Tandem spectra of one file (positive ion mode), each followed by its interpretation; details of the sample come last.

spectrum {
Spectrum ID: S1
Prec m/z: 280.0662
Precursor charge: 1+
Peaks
74.024|33(C2H4NO2+) 82.029|30(C4H4NO+ loss of C5H10O8) 84.045|46(C4H6NO+ loss of C5H8O8) 86.024|35(C3H4NO2+ loss of C6H10O7) 88.040|73(C3H6NO2+ loss of C6H8O7)
116.034|56(C4H6NO3+ loss of C5H8O6) 130.050|42(C5H8NO3+ loss of C4H6O6) 134.045|80(C4H8NO4+ loss of C5H6O5) 152.035|79(C7H6NO3+ loss of C2H8O6) 174.040|39(C6H8NO5+ loss of C3H6O4)
176.056|43(C6H10NO5+ loss of C3H4O4) 198.040|51(C8H8NO5+ loss of CH6O4) 206.082|45 216.050|44(C8H10NO6+ loss of CH2O2 + H2O) 220.045|72(C7H10NO7+ loss of C2H4O2)
234.061|100(C8H12NO7+ loss of CH2O2) 244.045|38(C9H10NO7+ loss of 2 H2O) 280.068|84(C9H14NO9+ (precursor))
}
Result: Likely formula C9H13NO9 ([M+H]+, ion C9H14NO9+). Class: Carboxylic acids and derivatives. RT = 4.1 min.
Structure candidates for C9H13NO9 [M+H]+, most likely first: O=C(O)CC(NC(C(=O)O)C(O)CC(=O)O)C(=O)O (in silico) (0.06) | 2-(1,2-dicarboxyethylamino)-4-hydroxypentanedioic acid, O=C(O)CC(NC(CC(O)C(=O)O)C(=O)O)C(=O)O (0.04) | not listed (0.90)

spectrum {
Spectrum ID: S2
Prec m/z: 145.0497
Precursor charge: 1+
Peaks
71.050|27(C4H7O+ loss of C2H2O3) 81.034|12(C5H5O+ loss of CH2O2 + H2O) 85.029|10(C4H5O2+ loss of C2H4O2) 99.044|100(C5H7O2+ loss of CH2O2) 127.039|20(C6H7O3+ loss of H2O)
145.050|15(C6H9O4+ (precursor))
}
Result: Composition C6H9O4+; not identified further. RT = 3.9 min

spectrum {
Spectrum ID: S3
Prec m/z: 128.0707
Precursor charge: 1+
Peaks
72.045|4(C3H6NO+ loss of C3H4O) 80.050|5(C5H6N+ loss of CH4O2) 82.029|17(C4H4NO+ loss of C2H6O) 82.037|4 82.065|70(C5H8N+ loss of CH2O2)
83.013|11(C4H3O2+ loss of C2H7N) 83.049|4(C5H7O+ loss of CH3NO) 84.045|5(C4H6NO+ loss of C2H4O) 86.060|3(C4H8NO+ loss of C2H2O) 100.039|6(C4H6NO2+ loss of C2H4)
100.048|4 100.076|17(C5H10NO+ loss of CO) 101.024|5 110.032|7 110.060|25(C6H8NO+ loss of H2O)
128.071|100(C6H10NO2+ (precursor))
}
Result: Composition C6H10NO2+; not identified further. RT = 3.7 min

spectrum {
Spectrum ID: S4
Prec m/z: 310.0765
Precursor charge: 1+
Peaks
81.034|11(C5H5O+) 88.040|22(C3H6NO2+) 95.049|20(C6H7O+) 96.045|15(C5H6NO+) 97.029|17(C5H5O2+)
116.034|10(C4H6NO3+ loss of C6H10O7) 122.060|52(C7H8NO+ loss of C3H8O9) 134.045|11(C4H8NO4+ loss of C6H8O6) 148.040|10(C8H6NO2+ loss of C2H10O8) 152.035|25(C7H6NO3+ loss of C3H10O7)
166.050|54(C8H8NO3+ loss of C2H8O7) 194.045|55(C9H8NO4+ loss of CH8O6) 210.040|27(C9H8NO5+ loss of CH8O5) 212.056|50(C9H10NO5+ loss of CH6O5) 246.061|18(C9H12NO7+ loss of CH2O2 + H2O)
274.056|100(C10H12NO8+ loss of 2 H2O) 292.068|41(C10H14NO9+ loss of H2O) 310.077|11(C10H16NO10+ (precursor))
}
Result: Best ion formula, uncertain: C10H16NO10+. RT = 3.9 min

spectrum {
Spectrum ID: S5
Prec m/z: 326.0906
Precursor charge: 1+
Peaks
75.027|20(C3H7S+) 81.034|61(C5H5O+) 87.027|10(C4H7S+) 104.053|20(C4H10NS+) 125.023|8(C6H5O3+)
133.032|46(C5H9O2S+ loss of C6H11NO6) 141.018|6(C6H5O4+ loss of C5H15NO4S) 150.059|14(C5H12NO2S+ loss of C6H8O6) 178.050|10(C9H8NO3+ loss of C2H12O5S) 214.072|10(C9H12NO5+ loss of C2H8O3S)
226.054|28(C10H12NO3S+ loss of CH8O5) 244.064|15(C10H14NO4S+ loss of CH6O4) 262.075|15(C10H16NO5S+ loss of CH2O2 + H2O) 272.059|10(C11H14NO5S+ loss of 3 H2O) 280.085|11(C10H18NO6S+ loss of CH2O2)
290.069|100(C11H16NO6S+ loss of 2 H2O) 308.080|15(C11H18NO7S+ loss of H2O) 326.091|19(C11H20NO8S+ (precursor))
}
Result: Likely formula C11H19NO8S ([M+H]+, ion C11H20NO8S+). Class: Carboxylic acids and derivatives. RT = 4.0 min.
Structure candidates for C11H19NO8S [M+H]+, most likely first: CSCCC(NC(=O)C1OC(O)C(O)C(O)C1O)C(=O)O (in silico) (0.17) | not listed (0.83)

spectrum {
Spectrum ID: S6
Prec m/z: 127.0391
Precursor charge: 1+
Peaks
71.050|12(C4H7O+ loss of C2O2) 81.034|24(C5H5O+ loss of CH2O2) 83.013|2(C4H3O2+ loss of C2H4O) 85.029|3(C4H5O2+ loss of C2H2O) 97.029|1(C5H5O2+ loss of CH2O)
99.044|17(C5H7O2+ loss of CO) 109.029|28(C6H5O2+ loss of H2O) 127.039|100(C6H7O3+ (precursor))
}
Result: Composition C6H7O3+; not identified further. RT = 3.8 min

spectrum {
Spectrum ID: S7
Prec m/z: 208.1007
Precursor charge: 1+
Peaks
86.990|51(C3H3OS+ loss of C5H15NO2) 87.081|53(C5H11O+ loss of C3H7NO2S) 98.024|5(C4H4NO2+ loss of C4H14OS) 100.039|8(C4H6NO2+ loss of C4H12OS) 105.001|100(C3H5O2S+ loss of C5H13NO)
119.053|36(C5H11OS+ loss of C3H7NO2) 121.065|4(C8H9O+ loss of H9NO2S) 134.060|7 134.096|4 144.029|6
149.060|5 162.091|11 180.065|5 180.102|5 190.087|19
190.108|13 191.074|68(C8H15O3S+ loss of NH3) 208.098|48
}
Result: Composition C8H18NO3S+; not identified further. Class: Carboxylic acids and derivatives. RT = 3.7 min

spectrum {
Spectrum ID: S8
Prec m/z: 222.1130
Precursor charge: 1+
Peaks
91.054|40(C7H7+ loss of C5H9NO3) 107.049|7(C7H7O+ loss of C5H9NO2) 118.041|13(C8H6O+•) 119.049|69(C8H7O+ loss of C4H9NO2) 135.044|38(C8H7O2+ loss of C4H9NO)
163.039|15(C9H7O3+ loss of C3H9N) 178.123|48(C11H16NO+ loss of CO2) 222.113|100(C12H16NO3+ (precursor))
}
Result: Composition C12H16NO3+; not identified further. RT = 3.7 min

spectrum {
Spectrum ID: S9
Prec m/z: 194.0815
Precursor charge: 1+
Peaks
80.050|5(C5H6N+ loss of C5H6O3) 87.044|11(C4H7O2+ loss of C6H5NO) 98.060|10(C5H8NO+ loss of C5H4O2) 106.065|11(C7H8N+ loss of C3H4O3) 107.049|13(C7H7O+ loss of C3H5NO2)
108.045|10(C6H6NO+ loss of C4H6O2) 110.060|7(C6H8NO+ loss of C4H4O2) 120.081|8(C8H10N+ loss of C2H2O3) 134.060|6(C8H8NO+ loss of C2H4O2) 135.044|100(C8H7O2+ loss of C2H5NO)
136.076|10(C8H10NO+ loss of C2H2O2) 148.076|34(C9H10NO+ loss of CH2O2) 152.071|12(C8H10NO2+ loss of C2H2O) 166.087|21(C9H12NO2+ loss of CO) 176.071|9(C10H10NO2+ loss of H2O)
188.925|11 194.081|52(C10H12NO3+ (precursor))
}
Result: Composition C10H12NO3+; not identified further. RT = 3.9 min

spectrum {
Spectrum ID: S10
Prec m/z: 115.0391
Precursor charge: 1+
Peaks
87.008|12(C3H3O3+ loss of C2H4) 87.044|83(C4H7O2+ loss of CO) 97.029|7(C5H5O2+ loss of H2O) 115.039|100(C5H7O3+ (precursor))
}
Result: Composition C5H7O3+; not identified further. RT = 3.7 min

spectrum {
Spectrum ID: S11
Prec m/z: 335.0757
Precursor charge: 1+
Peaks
81.034|13(C5H5O+) 85.029|9(C4H5O2+) 98.984|100(H4O4P+) 109.029|18(C6H5O2+) 163.060|5(C6H11O5+ loss of C3H9O6P)
173.021|20(C3H10O6P+ loss of C6H10O5) 261.037|19(C6H14O9P+ loss of C3H6O2) 335.074|7(C9H20O11P+ (precursor))
}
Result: Likely formula C9H19O11P ([M+H]+, ion C9H20O11P+). Class: Glycerophospholipids. RT = 3.8 min.
Structure candidates for C9H19O11P [M+H]+, most likely first: Glycerylphosphoinositol, O=P(O)(OCC(O)CO)OC1C(O)C(O)C(O)C(O)C1O (0.39) | O=P(O)(OCC(O)CO)OC1OC(CO)C(O)C(O)C1O (0.04) | O=P(O)(OC(CO)CO)OC1C(O)C(O)C(O)C(O)C1O (in silico) (0.03) | not listed (0.54)

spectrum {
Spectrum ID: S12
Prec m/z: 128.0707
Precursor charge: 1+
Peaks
80.050|6(C5H6N+ loss of CH4O2) 82.037|4 82.065|77(C5H8N+ loss of CH2O2) 83.049|4(C5H7O+ loss of CH3NO) 86.060|3(C4H8NO+ loss of C2H2O)
100.025|4 100.048|4 100.076|17(C5H10NO+ loss of CO) 105.004|6 110.032|7
110.060|23(C6H8NO+ loss of H2O) 128.071|100(C6H10NO2+ (precursor))
}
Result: Composition C6H10NO2+; not identified further. RT = 3.6 min

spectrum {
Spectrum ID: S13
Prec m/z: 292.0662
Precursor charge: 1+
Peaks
81.034|19(C5H5O+) 88.040|26(C3H6NO2+) 95.049|46(C6H7O+ loss of C4H7NO8) 96.045|34(C5H6NO+ loss of C5H8O8) 97.029|26(C5H5O2+ loss of C5H9NO7)
120.045|14(C7H6NO+ loss of C3H8O8) 122.060|100(C7H8NO+ loss of C3H6O8) 148.040|18(C8H6NO2+ loss of C2H8O7) 152.035|39(C7H6NO3+ loss of C3H8O6) 166.050|93(C8H8NO3+ loss of C2H6O6)
194.045|89(C9H8NO4+ loss of CH6O5) 210.040|45(C9H8NO5+ loss of CH6O4) 212.056|73(C9H10NO5+ loss of CH4O4) 228.051|11(C9H10NO6+ loss of CH2O2 + H2O) 228.077|17
246.061|14(C9H12NO7+ loss of CH2O2) 274.056|75(C10H12NO8+ loss of H2O) 292.068|23(C10H14NO9+ (precursor))
}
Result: Formula only (level 4): ion C10H14NO9+; adduct uncertain. RT = 4.0 min

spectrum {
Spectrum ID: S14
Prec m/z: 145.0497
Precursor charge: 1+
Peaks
71.050|27(C4H7O+ loss of C2H2O3) 81.034|9(C5H5O+ loss of CH2O2 + H2O) 85.029|9(C4H5O2+ loss of C2H4O2) 99.044|100(C5H7O2+ loss of CH2O2) 127.039|23(C6H7O3+ loss of H2O)
145.050|17(C6H9O4+ (precursor))
}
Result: Composition C6H9O4+; not identified further. RT = 3.7 min

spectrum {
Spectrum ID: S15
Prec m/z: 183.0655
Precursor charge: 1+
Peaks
81.070|31(C6H9+ loss of C3H2O4) 85.029|29(C4H5O2+ loss of C5H6O2) 95.049|66(C6H7O+ loss of C3H4O3) 99.044|24(C5H7O2+ loss of C4H4O2) 101.023|54(C4H5O3+ loss of C5H6O)
109.029|28(C6H5O2+ loss of C3H6O2) 109.065|65(C7H9O+ loss of C2H2O3) 111.044|61(C6H7O2+ loss of C3H4O2) 113.060|29(C6H9O2+ loss of C3H2O2) 123.044|62(C7H7O2+ loss of C2H4O2)
124.039|30 137.060|100(C8H9O2+ loss of CH2O2) 141.055|73(C7H9O3+ loss of C2H2O) 160.954|32 165.055|67(C9H9O3+ loss of H2O)
166.050|20 178.964|19 183.065|86(C9H11O4+ (precursor))
}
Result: Composition C9H11O4+; not identified further. RT = 3.7 min

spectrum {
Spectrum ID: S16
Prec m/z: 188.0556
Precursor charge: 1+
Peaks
84.045|6(C4H6NO+ loss of C3H4O4) 87.008|5(C3H3O3+ loss of C4H7NO2) 87.044|9(C4H7O2+ loss of C3H3NO3) 100.076|4(C5H10NO+ loss of C2O4) 102.055|13(C4H8NO2+ loss of C3H2O3)
114.055|39(C5H8NO2+ loss of C2H2O3) 128.071|13 142.050|100(C6H8NO3+ loss of CH2O2) 142.086|5 146.081|8
170.045|21(C7H8NO4+ loss of H2O)
}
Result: Composition C7H10NO5+; not identified further. Class: Carboxylic acids and derivatives. RT = 4.1 min

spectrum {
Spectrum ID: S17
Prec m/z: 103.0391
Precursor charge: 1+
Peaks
75.044|6(C3H7O2+ loss of CO) 85.029|41(C4H5O2+ loss of H2O) 86.032|3 86.097|2 95.049|9
103.039|100(C4H7O3+ (precursor))
}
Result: Likely formula C4H6O3 ([M+H]+, ion C4H7O3+). RT = 3.9 min.
Structure candidates for C4H6O3 [M+H]+, most likely first: Acetoacetic acid, CC(=O)CC(=O)O (0.19) | 3-hydroxyoxolan-2-one, O=C1OCCC1O (0.07) | O=C1CC(O)CO1 (0.05) | 2-Oxobutyric acid, CCC(=O)C(=O)O (0.04) | not listed (0.65)

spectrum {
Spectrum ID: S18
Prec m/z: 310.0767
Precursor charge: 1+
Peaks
81.034|10(C5H5O+) 88.039|19(C3H6NO2+) 95.049|16(C6H7O+) 96.045|15(C5H6NO+) 97.029|13(C5H5O2+)
116.034|10(C4H6NO3+ loss of C6H10O7) 122.060|47(C7H8NO+ loss of C3H8O9) 134.045|10(C4H8NO4+ loss of C6H8O6) 148.039|9(C8H6NO2+ loss of C2H10O8) 152.035|22(C7H6NO3+ loss of C3H10O7)
166.050|53(C8H8NO3+ loss of C2H8O7) 194.045|54(C9H8NO4+ loss of CH8O6) 210.040|27(C9H8NO5+ loss of CH8O5) 212.056|49(C9H10NO5+ loss of CH6O5) 246.061|13(C9H12NO7+ loss of CH2O2 + H2O)
274.056|100(C10H12NO8+ loss of 2 H2O) 292.066|35(C10H14NO9+ loss of H2O) 310.077|12(C10H16NO10+ (precursor))
}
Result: Best ion formula, uncertain: C10H16NO10+. RT = 4.0 min

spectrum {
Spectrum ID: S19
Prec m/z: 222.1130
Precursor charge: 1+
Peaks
91.054|42(C7H7+ loss of C5H9NO3) 107.049|7(C7H7O+ loss of C5H9NO2) 118.041|13(C8H6O+•) 119.049|70(C8H7O+ loss of C4H9NO2) 135.044|37(C8H7O2+ loss of C4H9NO)
163.039|16(C9H7O3+ loss of C3H9N) 178.123|52(C11H16NO+ loss of CO2) 222.113|100(C12H16NO3+ (precursor))
}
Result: Composition C12H16NO3+; not identified further. RT = 4.0 min

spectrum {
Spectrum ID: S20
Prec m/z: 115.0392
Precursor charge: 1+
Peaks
87.008|11(C3H3O3+ loss of C2H4) 87.044|93(C4H7O2+ loss of CO) 97.029|5(C5H5O2+ loss of H2O) 115.039|100(C5H7O3+ (precursor))
}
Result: Composition C5H7O3+; not identified further. RT = 3.9 min

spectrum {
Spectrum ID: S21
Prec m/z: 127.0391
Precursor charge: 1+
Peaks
71.050|14(C4H7O+ loss of C2O2) 81.034|24(C5H5O+ loss of CH2O2) 83.013|1(C4H3O2+ loss of C2H4O) 85.029|3(C4H5O2+ loss of C2H2O) 97.029|1(C5H5O2+ loss of CH2O)
99.044|18(C5H7O2+ loss of CO) 109.029|28(C6H5O2+ loss of H2O) 127.039|100(C6H7O3+ (precursor))
}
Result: Composition C6H7O3+; not identified further. RT = 3.9 min

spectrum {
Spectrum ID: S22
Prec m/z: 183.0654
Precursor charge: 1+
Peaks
81.070|26(C6H9+ loss of C3H2O4) 83.049|25(C5H7O+ loss of C4H4O3) 85.029|28(C4H5O2+ loss of C5H6O2) 95.049|63(C6H7O+ loss of C3H4O3) 97.029|40(C5H5O2+ loss of C4H6O2)
101.024|71(C4H5O3+ loss of C5H6O) 109.029|45(C6H5O2+ loss of C3H6O2) 109.065|68(C7H9O+ loss of C2H2O3) 111.044|57(C6H7O2+ loss of C3H4O2) 113.060|33(C6H9O2+ loss of C3H2O2)
123.044|70(C7H7O2+ loss of C2H4O2) 125.024|28(C6H5O3+ loss of C3H6O) 137.060|100(C8H9O2+ loss of CH2O2) 141.055|80(C7H9O3+ loss of C2H2O) 148.039|29
165.055|71(C9H9O3+ loss of H2O) 166.050|70 183.066|94(C9H11O4+ (precursor))
}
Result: Composition C9H11O4+; not identified further. RT = 4.0 min

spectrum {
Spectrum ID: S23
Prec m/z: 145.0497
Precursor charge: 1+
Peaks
71.050|27(C4H7O+ loss of C2H2O3) 81.034|11(C5H5O+ loss of CH2O2 + H2O) 85.029|8(C4H5O2+ loss of C2H4O2) 99.044|100(C5H7O2+ loss of CH2O2) 127.039|21(C6H7O3+ loss of H2O)
145.050|15(C6H9O4+ (precursor))
}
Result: Composition C6H9O4+; not identified further. RT = 4.0 min

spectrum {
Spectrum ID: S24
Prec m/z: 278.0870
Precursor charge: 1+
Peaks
74.024|27(C2H4NO2+) 84.045|100(C4H6NO+ loss of C6H10O7) 85.029|29(C4H5O2+ loss of C6H11NO6) 102.055|25(C4H8NO2+ loss of C6H8O6) 112.039|21(C5H6NO2+ loss of C5H10O6)
114.055|17(C5H8NO2+ loss of C5H8O6) 122.060|21(C7H8NO+ loss of C3H8O7) 126.055|33(C6H8NO2+ loss of C4H8O6) 130.050|44(C5H8NO3+ loss of C5H8O5) 131.034|18(C5H7O4+ loss of C5H9NO4)
148.061|71(C5H10NO4+ loss of C5H6O4) 150.055|63(C8H8NO2+ loss of C2H8O6) 168.066|40(C8H10NO3+ loss of C2H6O5) 178.050|25(C9H8NO3+ loss of CH8O5) 196.061|43(C9H10NO4+ loss of CH6O4)
214.071|16(C9H12NO5+ loss of CH2O2 + H2O) 242.066|36(C10H12NO6+ loss of 2 H2O) 278.087|45(C10H16NO8+ (precursor))
}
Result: Composition C10H16NO8+; not identified further. Class: Carboxylic acids and derivatives. RT = 3.7 min

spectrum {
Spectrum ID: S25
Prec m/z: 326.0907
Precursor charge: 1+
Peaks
75.027|21(C3H7S+) 81.034|59(C5H5O+) 87.027|9(C4H7S+) 97.029|7(C5H5O2+) 104.053|18(C4H10NS+)
125.024|10(C6H5O3+) 133.032|44(C5H9O2S+ loss of C6H11NO6) 150.059|12(C5H12NO2S+ loss of C6H8O6) 178.050|10(C9H8NO3+ loss of C2H12O5S) 214.071|9(C9H12NO5+ loss of C2H8O3S)
226.054|24(C10H12NO3S+ loss of CH8O5) 244.064|17(C10H14NO4S+ loss of CH6O4) 262.075|18(C10H16NO5S+ loss of CH2O2 + H2O) 272.059|9(C11H14NO5S+ loss of 3 H2O) 280.085|10(C10H18NO6S+ loss of CH2O2)
290.069|100(C11H16NO6S+ loss of 2 H2O) 308.080|16(C11H18NO7S+ loss of H2O) 326.091|23(C11H20NO8S+ (precursor))
}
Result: Likely formula C11H19NO8S ([M+H]+, ion C11H20NO8S+). Class: Carboxylic acids and derivatives. RT = 3.9 min.
Structure candidates for C11H19NO8S [M+H]+, most likely first: CSCCC(NC(=O)C1OC(O)C(O)C(O)C1O)C(=O)O (in silico) (0.17) | not listed (0.83)

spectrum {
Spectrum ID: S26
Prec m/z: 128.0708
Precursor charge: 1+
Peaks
80.050|5(C5H6N+ loss of CH4O2) 82.029|6(C4H4NO+ loss of C2H6O) 82.037|6 82.065|69(C5H8N+ loss of CH2O2) 83.049|5(C5H7O+ loss of CH3NO)
84.045|4(C4H6NO+ loss of C2H4O) 100.048|5 100.076|19(C5H10NO+ loss of CO) 110.032|10 110.060|27(C6H8NO+ loss of H2O)
111.044|3(C6H7O2+ loss of NH3) 128.071|100(C6H10NO2+ (precursor))
}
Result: Composition C6H10NO2+; not identified further. RT = 4.1 min

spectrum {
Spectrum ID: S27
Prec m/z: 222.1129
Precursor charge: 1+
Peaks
88.039|3(C3H6NO2+ loss of C9H10O) 91.054|42(C7H7+ loss of C5H9NO3) 106.050|5(C3H8NO3+ loss of C9H8) 107.049|7(C7H7O+ loss of C5H9NO2) 118.042|13(C8H6O+•)
119.049|73(C8H7O+ loss of C4H9NO2) 135.044|40(C8H7O2+ loss of C4H9NO) 163.039|17(C9H7O3+ loss of C3H9N) 178.123|52(C11H16NO+ loss of CO2) 222.113|100(C12H16NO3+ (precursor))
}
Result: Composition C12H16NO3+; not identified further. RT = 3.9 min

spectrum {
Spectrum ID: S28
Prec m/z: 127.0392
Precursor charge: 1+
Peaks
71.050|16(C4H7O+ loss of C2O2) 81.034|30(C5H5O+ loss of CH2O2) 85.029|4(C4H5O2+ loss of C2H2O) 99.044|29(C5H7O2+ loss of CO) 109.029|41(C6H5O2+ loss of H2O)
127.039|100(C6H7O3+ (precursor))
}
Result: Composition C6H7O3+; not identified further. RT = 3.6 min

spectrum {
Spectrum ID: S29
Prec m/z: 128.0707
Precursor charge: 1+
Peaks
80.050|6(C5H6N+ loss of CH4O2) 82.029|4(C4H4NO+ loss of C2H6O) 82.037|7 82.065|72(C5H8N+ loss of CH2O2) 83.049|5(C5H7O+ loss of CH3NO)
84.045|3(C4H6NO+ loss of C2H4O) 100.048|6 100.076|19(C5H10NO+ loss of CO) 110.032|10 110.060|29(C6H8NO+ loss of H2O)
111.044|4(C6H7O2+ loss of NH3) 128.071|100(C6H10NO2+ (precursor))
}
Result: Composition C6H10NO2+; not identified further. RT = 3.9 min

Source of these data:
Source: Solanum lycopersicum
Acquired on: Q Exactive
Study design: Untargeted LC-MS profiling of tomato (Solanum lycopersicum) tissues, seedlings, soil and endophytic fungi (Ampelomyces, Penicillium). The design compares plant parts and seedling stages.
Run details: extract: methanol-water (1:1); method: Scherzo column, positive ESI, Q Exactive; material: Core
Study: Tomato Endophyte Positive Mode
Tags: Tomato, Endophyte
